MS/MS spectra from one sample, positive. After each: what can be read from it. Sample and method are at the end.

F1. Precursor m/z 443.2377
mass: 443.2364 relInt: 100 ion: precursor; mass: 317.1339 relInt: 63 ion: C16H22NaO5+ loss of C8H14O; mass: 189.0145 relInt: 14 ion: C8H6NaO4+
mass: 83.0851 relInt: 12 ion: C6H11+; mass: 149.0224 relInt: 12 ion: C8H5O3+; mass: 315.1185 relInt: 8 ion: C16H20NaO5+ loss of C8H16O
mass: 169.1197 relInt: 8 ion: C8H18NaO2+; mass: 81.0695 relInt: 7 ion: C6H9+; mass: 95.0849 relInt: 7 ion: C7H11+
mass: 109.1005 relInt: 6 ion: C8H13+; mass: 123.1160 relInt: 6 ion: C9H15+; mass: 127.1109 relInt: 6 ion: C8H15O+
mass: 107.0848 relInt: 5 ion: C8H11+; mass: 121.1003 relInt: 5 ion: C9H13+; mass: 145.1002 relInt: 4 ion: C11H13+
mass: 119.0847 relInt: 4 ion: C9H11+; mass: 133.1002 relInt: 4 ion: C10H13+; mass: 147.1158 relInt: 4 ion: C11H15+
Interpretation: Ion C24H36NaO6+, likely [M+Na]+ of C24H36O6; structure open. (p = 0.97). RT 10.4 min.

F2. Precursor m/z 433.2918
mass: 433.2930 relInt: 100 ion: precursor; mass: 143.0694 relInt: 44 ion: C7H11O3+; mass: 149.0225 relInt: 16 ion: C8H5O3+
mass: 109.1006 relInt: 13 ion: C8H13+; mass: 83.0488 relInt: 11 ion: C5H7O+; mass: 95.0850 relInt: 11 ion: C7H11+
mass: 125.0590 relInt: 8 ion: C7H9O2+; mass: 81.0696 relInt: 8 ion: C6H9+; mass: 107.0848 relInt: 7 ion: C8H11+
mass: 97.0642 relInt: 7 ion: C6H9O+; mass: 135.1160 relInt: 6 ion: C10H15+; mass: 121.1004 relInt: 6 ion: C9H13+
mass: 119.0848 relInt: 6 ion: C9H11+; mass: 93.0693 relInt: 5 ion: C7H9+; mass: 133.1003 relInt: 5 ion: C10H13+
mass: 175.1470 relInt: 4 ion: C13H19+; mass: 147.1159 relInt: 4 ion: C11H15+; mass: 145.1002 relInt: 4 ion: C11H13+
Interpretation: The ion is C26H41O5+. (p = 1.00). RT 10.7 min.

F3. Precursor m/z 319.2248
mass: 301.2144 relInt: 100 ion: C20H29O2+ loss of H2O; mass: 149.1316 relInt: 70 ion: C11H17+ loss of C9H14O3; mass: 89.0592 relInt: 65
mass: 205.1938 relInt: 65 ion: C15H25+ loss of C5H6O3; mass: 95.0849 relInt: 64 ion: C7H11+; mass: 111.1161 relInt: 62 ion: C8H15+
mass: 135.1159 relInt: 58 ion: C10H15+ loss of C10H16O3; mass: 191.1054 relInt: 57 ion: C12H15O2+ loss of C8H16O; mass: 107.0849 relInt: 53 ion: C8H11+
mass: 109.1005 relInt: 47 ion: C8H13+; mass: 85.1008 relInt: 45 ion: C6H13+; mass: 121.1004 relInt: 42 ion: C9H13+ loss of C11H18O3
mass: 93.0693 relInt: 40 ion: C7H9+; mass: 319.2229 relInt: 39 ion: precursor; mass: 151.0956 relInt: 32
mass: 81.0695 relInt: 31 ion: C6H9+; mass: 103.0747 relInt: 30 ion: C5H11O2+; mass: 123.1160 relInt: 27 ion: C9H15+ loss of C11H16O3
Interpretation: Ion C20H31O3+, likely [M+H]+ of C20H30O3; structure open. (p = 0.72). RT 10.7 min.
Structure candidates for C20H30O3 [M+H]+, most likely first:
  Demethylincisterol A1, CC(C)CC=CC(C)C1CCC2C3=CC(=O)OC3(O)CCC21C (0.06)
  CC1=C2C(=O)OC3OCC(CCC1C1(C)CCCC(C)(C)C1)C23 (0.04)
  other (0.90)

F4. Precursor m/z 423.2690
mass: 423.2693 relInt: 100 ion: precursor; mass: 363.2484 relInt: 32 ion: C20H36NaO4+ loss of C2H4O2; mass: 303.2276 relInt: 29 ion: C18H32NaO2+ loss of C4H8O4
mass: 83.0851 relInt: 4 ion: C6H11+; mass: 97.1006 relInt: 4 ion: C7H13+; mass: 341.2667 relInt: 4 ion: C20H37O4+ loss of C2H3NaO2
mass: 81.0695 relInt: 3 ion: C6H9+; mass: 95.0849 relInt: 3 ion: C7H11+; mass: 83.0099 relInt: 2 ion: C2H4NaO2+
mass: 109.1006 relInt: 2 ion: C8H13+; mass: 111.1162 relInt: 2 ion: C8H15+; mass: 281.2465 relInt: 2 ion: C18H33O2+ loss of C4H7NaO4
mass: 133.1003 relInt: 1 ion: C10H13+; mass: 245.2248 relInt: 1 ion: C18H29+ loss of C4H11NaO6; mass: 167.0094 relInt: 1
mass: 263.2353 relInt: 1 ion: C18H31O+ loss of C4H9NaO5; mass: 149.0223 relInt: 1 ion: C8H5O3+; mass: 107.0849 relInt: 1 ion: C8H11+
Interpretation: Ion C22H40NaO6+, likely [M+Na]+ of C22H40O6; structure open. (p = 0.97). RT 10.8 min.

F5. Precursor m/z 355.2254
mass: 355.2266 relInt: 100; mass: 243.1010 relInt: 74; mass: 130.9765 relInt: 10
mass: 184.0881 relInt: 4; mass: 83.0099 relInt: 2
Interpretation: Unassigned. RT 10.8 min.

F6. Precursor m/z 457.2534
mass: 457.2527 relInt: 100 ion: precursor; mass: 345.1288 relInt: 14 ion: C17H22NaO6+ loss of C8H16; mass: 197.1135 relInt: 11 ion: C9H18NaO3+
mass: 301.1393 relInt: 5 ion: C16H22NaO4+ loss of C9H16O2; mass: 189.0146 relInt: 4 ion: C8H6NaO4+; mass: 171.0034 relInt: 2
mass: 95.0849 relInt: 2 ion: C7H11+; mass: 109.1005 relInt: 1 ion: C8H13+; mass: 83.0851 relInt: 1 ion: C6H11+
mass: 179.1035 relInt: 1 ion: C9H16NaO2+; mass: 107.0849 relInt: 1 ion: C8H11+; mass: 81.0695 relInt: 1 ion: C6H9+
mass: 121.1004 relInt: 1 ion: C9H13+; mass: 119.0849 relInt: 1 ion: C9H11+; mass: 93.0693 relInt: 1 ion: C7H9+
mass: 97.1006 relInt: 1 ion: C7H13+; mass: 147.1160 relInt: 1 ion: C11H15+; mass: 137.1315 relInt: 1 ion: C10H17+
Interpretation: Ion C25H38NaO6+, likely [M+Na]+ of C25H38O6; structure open. Class: Benzene and substituted derivatives. (p = 0.94). RT 10.8 min.

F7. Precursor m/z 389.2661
mass: 149.0225 relInt: 100 ion: C8H5O3+; mass: 389.2623 relInt: 39 ion: precursor; mass: 109.1005 relInt: 17 ion: C8H13+
mass: 333.1581 relInt: 13; mass: 167.0329 relInt: 13 ion: C8H7O4+; mass: 95.0849 relInt: 12 ion: C7H11+
mass: 81.0695 relInt: 12 ion: C6H9+; mass: 111.1162 relInt: 11 ion: C8H15+; mass: 107.0849 relInt: 10 ion: C8H11+
mass: 121.1004 relInt: 8 ion: C9H13+; mass: 93.0694 relInt: 8 ion: C7H9+; mass: 119.0849 relInt: 7 ion: C9H11+
mass: 123.1162 relInt: 6 ion: C9H15+; mass: 135.1162 relInt: 6 ion: C10H15+; mass: 125.0953 relInt: 6 ion: C8H13O+
mass: 83.0852 relInt: 6 ion: C6H11+; mass: 133.1003 relInt: 6 ion: C10H13+; mass: 159.1159 relInt: 5 ion: C12H15+
Interpretation: Best ion formula, uncertain: C24H37O4+. This ion alone may not settle the call. (p = 0.81). RT 10.9 min.

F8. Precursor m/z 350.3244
mass: 151.0956 relInt: 100 ion: C6H15O4+ loss of C13H29N; mass: 89.0592 relInt: 97; mass: 85.1008 relInt: 87 ion: C6H13+
mass: 117.0903 relInt: 26 ion: C6H13O2+; mass: 133.0851 relInt: 24; mass: 333.2982 relInt: 19 ion: C19H41O4+ loss of NH3
mass: 193.1424 relInt: 12 ion: C9H21O4+ loss of C10H23N; mass: 141.1629 relInt: 10 ion: C10H21+; mass: 99.1162 relInt: 10 ion: C7H15+
mass: 107.0696 relInt: 7 ion: C4H11O3+; mass: 83.0852 relInt: 6 ion: C6H11+; mass: 97.1007 relInt: 5 ion: C7H13+
mass: 82.9889 relInt: 5; mass: 111.1162 relInt: 4 ion: C8H15+; mass: 199.2039 relInt: 3
mass: 130.0854 relInt: 2
Interpretation: Ion C19H44NO4+, likely [M+NH4]+ of C19H40O4; structure open. (p = 0.92). RT 11.0 min.
Structure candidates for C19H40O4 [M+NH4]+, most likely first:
  2-[2-(2-tridecoxyethoxy)ethoxy]ethanol, CCCCCCCCCCCCCOCCOCCOCCO (0.46)
  2-[2-[2-(11-methyldodecoxy)ethoxy]ethoxy]ethanol, CC(C)CCCCCCCCCCOCCOCCOCCO (0.05)
  CCCCCCCCCCCCOCCCOCCOCCO (in silico) (0.03)
  other (0.46)

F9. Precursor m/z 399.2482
mass: 199.0716 relInt: 100 ion: C6H16O5P+; mass: 101.0954 relInt: 43 ion: C6H13O+; mass: 299.1598 relInt: 41 ion: C12H28O6P+ loss of C6H12O
mass: 83.0851 relInt: 32 ion: C6H11+; mass: 143.0094 relInt: 18 ion: C2H8O5P+; mass: 98.9835 relInt: 16 ion: H4O4P+
mass: 95.0847 relInt: 12 ion: C7H11+; mass: 109.1005 relInt: 11 ion: C8H13+; mass: 107.0847 relInt: 9 ion: C8H11+
mass: 81.0694 relInt: 9 ion: C6H9+; mass: 156.1372 relInt: 8; mass: 121.1003 relInt: 8 ion: C9H13+
mass: 133.1000 relInt: 6 ion: C10H13+; mass: 119.0848 relInt: 6 ion: C9H11+; mass: 124.9991 relInt: 6 ion: C2H6O4P+
mass: 93.0692 relInt: 5 ion: C7H9+; mass: 149.1313 relInt: 5 ion: C11H17+; mass: 147.1159 relInt: 5 ion: C11H15+
Interpretation: Tri(butoxyethyl)phosphate, CCCCOCCOP(=O)(OCCOCCCC)OCCOCCCC or a close isomer (C18H39O7P, [M+H]+). (p = 0.93). RT 11.1 min.
Structure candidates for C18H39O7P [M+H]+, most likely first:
  Tri(butoxyethyl)phosphate, CCCCOCCOP(=O)(OCCOCCCC)OCCOCCCC (0.50)
  other (0.50)

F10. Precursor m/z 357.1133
mass: 297.0927 relInt: 100 ion: C12H18NaO7+ loss of C2H4O2; mass: 357.1131 relInt: 79 ion: precursor; mass: 327.1756 relInt: 55
mass: 159.0643 relInt: 25 ion: C7H11O4+ loss of C7H11NaO5; mass: 237.0715 relInt: 11 ion: C10H14NaO5+ loss of C4H8O4; mass: 83.0851 relInt: 8 ion: C6H11+
mass: 185.1526 relInt: 6 ion: C11H21O2+ loss of C3HNaO7; mass: 95.0850 relInt: 5 ion: C7H11+; mass: 275.1114 relInt: 4 ion: C12H19O7+ loss of C2H3NaO2
mass: 109.1003 relInt: 4 ion: C8H13+; mass: 93.0692 relInt: 3; mass: 121.1004 relInt: 3
mass: 81.0697 relInt: 3; mass: 123.1162 relInt: 3; mass: 117.0541 relInt: 2
mass: 159.1160 relInt: 2; mass: 327.2154 relInt: 2; mass: 135.1156 relInt: 2
Interpretation: Ion C14H22NaO9+, likely [M+Na]+ of C14H22O9; structure open. (p = 0.97). RT 11.4 min.
Structure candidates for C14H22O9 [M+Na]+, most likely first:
  [2-acetyloxy-3-(2,3-diacetyloxypropoxy)propyl] acetate, CC(=O)OCC(COCC(COC(C)=O)OC(C)=O)OC(C)=O (0.37)
  CC(=O)OCC(COC(C)=O)OC(COC(C)=O)COC(C)=O (0.12)
  CC(=O)OCC(COC(C)=O)OCC(COC(C)=O)OC(C)=O (0.09)
  CC(=O)OC(OC(C)=O)C(C)OC(C)C(OC(C)=O)OC(C)=O (0.03)
  other (0.39)

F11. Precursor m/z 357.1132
mass: 297.0926 relInt: 100 ion: C12H18NaO7+ loss of C2H4O2; mass: 357.1117 relInt: 75 ion: precursor; mass: 327.1757 relInt: 49
mass: 159.0642 relInt: 22 ion: C7H11O4+ loss of C7H11NaO5; mass: 237.0713 relInt: 8 ion: C10H14NaO5+ loss of C4H8O4; mass: 297.1630 relInt: 7
mass: 185.1525 relInt: 5 ion: C11H21O2+ loss of C3HNaO7; mass: 83.0851 relInt: 4 ion: C6H11+; mass: 275.1118 relInt: 4
mass: 117.0537 relInt: 2
Interpretation: Ion C14H22NaO9+, likely [M+Na]+ of C14H22O9; structure open. (p = 1.00). RT 11.6 min.
Structure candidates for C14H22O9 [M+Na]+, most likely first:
  [2-acetyloxy-3-(2,3-diacetyloxypropoxy)propyl] acetate, CC(=O)OCC(COCC(COC(C)=O)OC(C)=O)OC(C)=O (0.37)
  CC(=O)OCC(COC(C)=O)OC(COC(C)=O)COC(C)=O (0.12)
  CC(=O)OCC(COC(C)=O)OCC(COC(C)=O)OC(C)=O (0.09)
  CC(=O)OC(OC(C)=O)C(C)OC(C)C(OC(C)=O)OC(C)=O (0.03)
  other (0.39)

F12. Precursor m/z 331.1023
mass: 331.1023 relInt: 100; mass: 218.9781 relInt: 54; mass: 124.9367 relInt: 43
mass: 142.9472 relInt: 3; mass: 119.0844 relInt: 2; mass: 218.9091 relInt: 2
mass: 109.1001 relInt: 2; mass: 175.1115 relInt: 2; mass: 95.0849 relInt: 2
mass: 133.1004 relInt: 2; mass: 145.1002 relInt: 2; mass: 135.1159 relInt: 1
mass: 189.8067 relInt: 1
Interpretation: Unassigned. RT 11.6 min.

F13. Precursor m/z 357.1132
mass: 297.0927 relInt: 100 ion: C12H18NaO7+ loss of C2H4O2; mass: 357.1112 relInt: 76 ion: precursor; mass: 327.1758 relInt: 51
mass: 159.0642 relInt: 23 ion: C7H11O4+ loss of C7H11NaO5; mass: 237.0719 relInt: 9 ion: C10H14NaO5+ loss of C4H8O4; mass: 297.1630 relInt: 7
mass: 185.1527 relInt: 5 ion: C11H21O2+ loss of C3HNaO7; mass: 275.1098 relInt: 5 ion: C12H19O7+ loss of C2H3NaO2; mass: 83.0853 relInt: 4 ion: C6H11+
mass: 117.0534 relInt: 2; mass: 209.0764 relInt: 2
Interpretation: Ion C14H22NaO9+, likely [M+Na]+ of C14H22O9; structure open. (p = 1.00). RT 11.7 min.
Structure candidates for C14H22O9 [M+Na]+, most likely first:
  [2-acetyloxy-3-(2,3-diacetyloxypropoxy)propyl] acetate, CC(=O)OCC(COCC(COC(C)=O)OC(C)=O)OC(C)=O (0.37)
  CC(=O)OCC(COC(C)=O)OC(COC(C)=O)COC(C)=O (0.12)
  CC(=O)OCC(COC(C)=O)OCC(COC(C)=O)OC(C)=O (0.09)
  CC(=O)OC(OC(C)=O)C(C)OC(C)C(OC(C)=O)OC(C)=O (0.03)
  other (0.39)

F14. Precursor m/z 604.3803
mass: 177.1263 relInt: 100 ion: C12H17O+; mass: 263.1625 relInt: 61 ion: C16H23O3+; mass: 207.1003 relInt: 56 ion: C12H15O3+
mass: 87.0436 relInt: 35 ion: C4H7O2+; mass: 121.0640 relInt: 17 ion: C8H9O+; mass: 163.0742 relInt: 11 ion: C10H11O2+
mass: 219.1364 relInt: 8 ion: C14H19O2+; mass: 604.3763 relInt: 4 ion: precursor; mass: 475.2290 relInt: 2
Interpretation: The ion is C34H54NO8+. (p = 0.98). RT 11.7 min.

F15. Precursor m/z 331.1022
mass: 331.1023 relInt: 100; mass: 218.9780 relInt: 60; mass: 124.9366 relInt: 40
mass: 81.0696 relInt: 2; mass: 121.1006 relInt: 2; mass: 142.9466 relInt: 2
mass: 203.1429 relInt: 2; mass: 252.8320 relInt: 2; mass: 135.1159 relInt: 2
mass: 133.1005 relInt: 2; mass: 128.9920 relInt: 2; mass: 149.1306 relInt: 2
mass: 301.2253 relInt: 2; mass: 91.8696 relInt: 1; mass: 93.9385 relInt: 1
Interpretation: No annotation. RT 11.8 min.

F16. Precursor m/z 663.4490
mass: 495.2626 relInt: 100 ion: C30H40O4P+ loss of C12H24; mass: 439.2004 relInt: 59 ion: C26H32O4P+; mass: 551.3246 relInt: 51 ion: C34H48O4P+ loss of C8H16
mass: 383.1382 relInt: 40 ion: C22H24O4P+; mass: 607.3872 relInt: 34 ion: C38H56O4P+ loss of C4H8; mass: 327.0760 relInt: 24
mass: 663.4503 relInt: 22 ion: precursor; mass: 343.1296 relInt: 6; mass: 323.1603 relInt: 4
mass: 251.0448 relInt: 2
Interpretation: Level 2: Tris(2,4-di-tert-butylphenyl)phosphate | C42H63O4P | [M+H]+ | C(C)(C)(C)c1ccc(OP(=O)(Oc2ccc(C(C)(C)C)cc2C(C)(C)C)Oc2ccc(C(C)(C)C)cc2C(C)(C)C)c(C(C)(C)C)c1. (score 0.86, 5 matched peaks). RT 11.8 min.

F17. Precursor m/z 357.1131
mass: 297.0926 relInt: 100 ion: C12H18NaO7+ loss of C2H4O2; mass: 357.1112 relInt: 78 ion: precursor; mass: 327.1758 relInt: 40
mass: 159.0643 relInt: 26 ion: C7H11O4+ loss of C7H11NaO5; mass: 237.0721 relInt: 10 ion: C10H14NaO5+ loss of C4H8O4; mass: 297.1630 relInt: 7
mass: 275.1108 relInt: 6 ion: C12H19O7+ loss of C2H3NaO2; mass: 185.1517 relInt: 4 ion: C11H21O2+ loss of C3HNaO7; mass: 83.0849 relInt: 4
mass: 117.0534 relInt: 3
Interpretation: Ion C14H22NaO9+, likely [M+Na]+ of C14H22O9; structure open. (p = 1.00). RT 11.9 min.
Structure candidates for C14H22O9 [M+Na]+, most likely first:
  [2-acetyloxy-3-(2,3-diacetyloxypropoxy)propyl] acetate, CC(=O)OCC(COCC(COC(C)=O)OC(C)=O)OC(C)=O (0.37)
  CC(=O)OCC(COC(C)=O)OC(COC(C)=O)COC(C)=O (0.12)
  CC(=O)OCC(COC(C)=O)OCC(COC(C)=O)OC(C)=O (0.09)
  CC(=O)OC(OC(C)=O)C(C)OC(C)C(OC(C)=O)OC(C)=O (0.03)
  other (0.39)

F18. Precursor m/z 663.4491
mass: 495.2626 relInt: 100 ion: C30H40O4P+ loss of C12H24; mass: 439.2003 relInt: 57 ion: C26H32O4P+; mass: 551.3246 relInt: 52 ion: C34H48O4P+ loss of C8H16
mass: 383.1382 relInt: 37 ion: C22H24O4P+; mass: 607.3868 relInt: 32 ion: C38H56O4P+ loss of C4H8; mass: 327.0758 relInt: 22
mass: 663.4491 relInt: 9 ion: precursor
Interpretation: C42H63O4P, seen as [M+H]+. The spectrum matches Tris(2,4-di-tert-butylphenyl)phosphate, CC(C)(C)c1ccc(OP(=O)(Oc2ccc(C(C)(C)C)cc2C(C)(C)C)Oc2ccc(C(C)(C)C)cc2C(C)(C)C)c(C(C)(C)C)c1 (MSI level 2). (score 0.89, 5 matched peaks). RT 11.9 min.

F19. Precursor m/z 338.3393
mass: 338.3394 relInt: 100 ion: precursor; mass: 83.0851 relInt: 60 ion: C6H11+; mass: 97.1005 relInt: 53 ion: C7H13+
mass: 321.3133 relInt: 38 ion: C22H41O+ loss of NH3; mass: 303.3024 relInt: 36 ion: C22H39+ loss of H2O + NH3; mass: 95.0849 relInt: 33 ion: C7H11+
mass: 135.1159 relInt: 31 ion: C10H15+; mass: 81.0695 relInt: 29 ion: C6H9+; mass: 109.1004 relInt: 27 ion: C8H13+
mass: 111.1160 relInt: 26 ion: C8H15+; mass: 149.1315 relInt: 21 ion: C11H17+ loss of C11H27NO; mass: 121.1003 relInt: 21 ion: C9H13+
mass: 114.0906 relInt: 19 ion: C6H12NO+; mass: 107.0846 relInt: 17 ion: C8H11+; mass: 85.1007 relInt: 16 ion: C6H13+
mass: 111.0797 relInt: 16 ion: C7H11O+; mass: 163.1468 relInt: 15 ion: C12H19+ loss of C10H25NO; mass: 100.0750 relInt: 15 ion: C5H10NO+
Interpretation: Ion C22H44NO+, likely [M+H]+ of C22H43NO; structure open. (p = 0.96). RT 12.0 min.

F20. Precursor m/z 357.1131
mass: 297.0926 relInt: 100 ion: C12H18NaO7+ loss of C2H4O2; mass: 357.1129 relInt: 72 ion: precursor; mass: 327.1762 relInt: 37
mass: 159.0643 relInt: 26 ion: C7H11O4+ loss of C7H11NaO5; mass: 237.0723 relInt: 9 ion: C10H14NaO5+ loss of C4H8O4; mass: 185.1526 relInt: 4 ion: C11H21O2+ loss of C3HNaO7
mass: 275.1109 relInt: 4 ion: C12H19O7+ loss of C2H3NaO2; mass: 83.0851 relInt: 3; mass: 117.0536 relInt: 3
mass: 327.1389 relInt: 3; mass: 121.1004 relInt: 2; mass: 99.0436 relInt: 2
Interpretation: Ion C14H22NaO9+, likely [M+Na]+ of C14H22O9; structure open. (p = 0.99). RT 12.0 min.
Structure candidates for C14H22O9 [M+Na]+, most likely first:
  [2-acetyloxy-3-(2,3-diacetyloxypropoxy)propyl] acetate, CC(=O)OCC(COCC(COC(C)=O)OC(C)=O)OC(C)=O (0.37)
  CC(=O)OCC(COC(C)=O)OC(COC(C)=O)COC(C)=O (0.12)
  CC(=O)OCC(COC(C)=O)OCC(COC(C)=O)OC(C)=O (0.09)
  CC(=O)OC(OC(C)=O)C(C)OC(C)C(OC(C)=O)OC(C)=O (0.03)
  other (0.39)

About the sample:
Source given for the study: environmental samples
Instrument: Q Exactive
Preparation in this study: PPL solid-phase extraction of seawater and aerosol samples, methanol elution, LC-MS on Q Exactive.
This injection: extract: PPL solid-phase extraction, methanol elution; time: bloom 2A
Project: IIN - MART2018 Sea Spray Aerosol
